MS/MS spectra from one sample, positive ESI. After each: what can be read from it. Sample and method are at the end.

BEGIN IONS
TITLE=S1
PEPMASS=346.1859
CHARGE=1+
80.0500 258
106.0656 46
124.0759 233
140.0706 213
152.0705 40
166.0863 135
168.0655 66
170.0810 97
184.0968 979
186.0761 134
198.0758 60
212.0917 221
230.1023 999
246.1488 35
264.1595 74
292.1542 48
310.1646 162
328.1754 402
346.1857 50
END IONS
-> Ion C16H28NO7+, likely [M+H]+ of C16H27NO7; structure open. (p = 0.90). Retention time: 1.9 min.
Assigned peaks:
346.1857 = C16H28NO7+ precursor
328.1754 = C16H26NO6+ (H2O lost)
292.1542 = C16H22NO4+ (3 H2O lost)
264.1595 = C15H22NO3+ (CH6O4 lost)
230.1023 = C10H16NO5+
212.0917 = C10H14NO4+
198.0758 = C9H12NO4+
186.0761 = C8H12NO4+
184.0968 = C9H14NO3+
170.0810 = C8H12NO3+
168.0655 = C8H10NO3+
166.0863 = C9H12NO2+
140.0706 = C7H10NO2+
124.0759 = C7H10NO+
106.0656 = C7H8N+
80.0500 = C5H6N+

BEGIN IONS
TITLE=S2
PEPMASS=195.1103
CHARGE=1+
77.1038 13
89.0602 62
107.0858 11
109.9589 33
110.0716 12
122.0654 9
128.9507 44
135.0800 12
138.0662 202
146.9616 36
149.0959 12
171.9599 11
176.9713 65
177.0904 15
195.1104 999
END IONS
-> Ion formula C8H16N2NaO2+; adduct and structure open. Another ion of the same compound would help confirm this. (p = 0.98). Retention time: 1.9 min.
Assigned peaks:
195.1104 = C8H16N2NaO2+ precursor
107.0858 = C8H11+ (H5N2NaO2 lost)

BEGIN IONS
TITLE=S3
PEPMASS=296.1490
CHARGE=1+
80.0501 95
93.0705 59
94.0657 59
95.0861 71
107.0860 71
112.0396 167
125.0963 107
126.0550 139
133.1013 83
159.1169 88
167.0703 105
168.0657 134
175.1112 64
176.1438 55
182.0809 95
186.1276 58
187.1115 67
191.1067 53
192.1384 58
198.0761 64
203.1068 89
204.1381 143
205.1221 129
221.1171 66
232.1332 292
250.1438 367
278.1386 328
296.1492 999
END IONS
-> Ion formula C15H22NO5+; adduct and structure open. (p = 1.00). Retention time: 1.0 min.
Assigned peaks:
296.1492 = C15H22NO5+ precursor
278.1386 = C15H20NO4+ (H2O lost)
250.1438 = C14H20NO3+ (CH2O2 lost)
232.1332 = C14H18NO2+ (CH2O2 + H2O lost)
221.1171 = C13H17O3+ (C2H5NO2 lost)
205.1221 = C13H17O2+ (C2H5NO3 lost)
204.1381 = C13H18NO+ (C2H4O4 lost)
203.1068 = C13H15O2+ (C2H7NO3 lost)
198.0761 = C9H12NO4+ (C6H10O lost)
192.1384 = C12H18NO+
191.1067 = C12H15O2+
187.1115 = C13H15O+
186.1276 = C13H16N+
182.0809 = C9H12NO3+
176.1438 = C12H18N+
168.0657 = C8H10NO3+
167.0703 = C9H11O3+
159.1169 = C12H15+
133.1013 = C10H13+
126.0550 = C6H8NO2+
125.0963 = C8H13O+
112.0396 = C5H6NO2+
107.0860 = C8H11+
95.0861 = C7H11+
94.0657 = C6H8N+
93.0705 = C7H9+
80.0501 = C5H6N+

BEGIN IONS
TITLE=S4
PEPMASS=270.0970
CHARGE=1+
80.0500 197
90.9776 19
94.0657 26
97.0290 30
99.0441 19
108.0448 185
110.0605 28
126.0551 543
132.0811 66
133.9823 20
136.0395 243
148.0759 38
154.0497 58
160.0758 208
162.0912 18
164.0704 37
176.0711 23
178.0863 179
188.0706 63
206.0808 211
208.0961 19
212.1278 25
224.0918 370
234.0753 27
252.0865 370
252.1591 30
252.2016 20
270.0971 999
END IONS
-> Ion formula C12H16NO6+; adduct and structure open. Class: Carboxylic acids and derivatives. (p = 1.00). Retention time: 1.1 min.
Assigned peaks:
270.0971 = C12H16NO6+ precursor
252.0865 = C12H14NO5+ (H2O lost)
224.0918 = C11H14NO4+ (CH2O2 lost)
206.0808 = C11H12NO3+ (CH2O2 + H2O lost)
188.0706 = C11H10NO2+ (CH6O4 lost)
178.0863 = C10H12NO2+ (C2H4O4 lost)
176.0711 = C10H10NO2+ (C2H6O4 lost)
164.0704 = C9H10NO2+
160.0758 = C10H10NO+
154.0497 = C7H8NO3+
148.0759 = C9H10NO+
136.0395 = C7H6NO2+
132.0811 = C9H10N+
126.0551 = C6H8NO2+
110.0605 = C6H8NO+
108.0448 = C6H6NO+
97.0290 = C5H5O2+
94.0657 = C6H8N+
80.0500 = C5H6N+

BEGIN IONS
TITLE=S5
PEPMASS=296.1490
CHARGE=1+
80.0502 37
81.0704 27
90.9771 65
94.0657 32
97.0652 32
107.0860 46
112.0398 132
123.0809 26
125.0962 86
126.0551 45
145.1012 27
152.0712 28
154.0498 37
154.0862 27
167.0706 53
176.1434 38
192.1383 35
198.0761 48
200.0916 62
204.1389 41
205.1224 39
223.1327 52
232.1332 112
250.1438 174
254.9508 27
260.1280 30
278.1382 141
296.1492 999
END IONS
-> Ion formula C15H22NO5+; adduct and structure open. (p = 1.00). Retention time: 1.7 min.
Assigned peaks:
296.1492 = C15H22NO5+ precursor
260.1280 = C15H18NO3+ (2 H2O lost)
250.1438 = C14H20NO3+ (CH2O2 lost)
232.1332 = C14H18NO2+ (CH2O2 + H2O lost)
223.1327 = C13H19O3+ (C2H3NO2 lost)
205.1224 = C13H17O2+ (C2H5NO3 lost)
204.1389 = C13H18NO+ (C2H4O4 lost)
200.0916 = C9H14NO4+ (C6H8O lost)
198.0761 = C9H12NO4+ (C6H10O lost)
192.1383 = C12H18NO+
176.1434 = C12H18N+
167.0706 = C9H11O3+
154.0862 = C8H12NO2+
154.0498 = C7H8NO3+
152.0712 = C8H10NO2+
145.1012 = C11H13+
126.0551 = C6H8NO2+
125.0962 = C8H13O+
123.0809 = C8H11O+
112.0398 = C5H6NO2+
107.0860 = C8H11+
97.0652 = C6H9O+
94.0657 = C6H8N+
81.0704 = C6H9+
80.0502 = C5H6N+

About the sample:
Acquired on: Q Exactive
Study design: Non-targeted metabolomics of cell extracts from several Pseudo-nitzschia diatom species, compared with standards of domoic acid related compounds. The design compares species, with one extract per species.
Method: Q Exactive, positive mode, top5 DDA
Run type: standard
Study: Pseudonitzschia Cell Extracts 191228
Accession: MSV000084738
